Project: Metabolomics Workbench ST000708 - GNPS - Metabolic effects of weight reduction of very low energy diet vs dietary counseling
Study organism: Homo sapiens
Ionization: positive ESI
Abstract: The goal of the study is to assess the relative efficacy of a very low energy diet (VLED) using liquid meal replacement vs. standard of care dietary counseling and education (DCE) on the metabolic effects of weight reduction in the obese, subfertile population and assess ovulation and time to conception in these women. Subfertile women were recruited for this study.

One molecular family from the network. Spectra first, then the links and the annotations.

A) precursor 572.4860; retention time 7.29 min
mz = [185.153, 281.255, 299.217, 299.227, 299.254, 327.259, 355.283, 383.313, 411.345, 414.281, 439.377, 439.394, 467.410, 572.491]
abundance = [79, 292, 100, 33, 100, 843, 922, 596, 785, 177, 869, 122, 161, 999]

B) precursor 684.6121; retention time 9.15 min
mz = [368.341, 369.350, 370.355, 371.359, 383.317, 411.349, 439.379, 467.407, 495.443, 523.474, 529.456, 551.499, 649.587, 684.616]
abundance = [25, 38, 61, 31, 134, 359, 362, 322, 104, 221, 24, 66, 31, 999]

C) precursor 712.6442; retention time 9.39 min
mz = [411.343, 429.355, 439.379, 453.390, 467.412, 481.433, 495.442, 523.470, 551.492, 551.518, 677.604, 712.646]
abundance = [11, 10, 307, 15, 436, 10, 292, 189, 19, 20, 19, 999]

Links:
C - B: 28.032 (+C2H4)
C - A: 140.158 (+C10H20)

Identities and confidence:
C: [M+NH4]+ of TG 40:0, C43H82O6 (rule-based lipid annotation). Only the total of carbons and double bonds is known.
B: Lipid: TG 38:0 (C41H78O6, [M+NH4]+). Only the total of carbons and double bonds is known.
A: triacylglycerol; TG 30:0; C33H62O6; [M+NH4]+. Sum composition; the individual chains are not resolved.
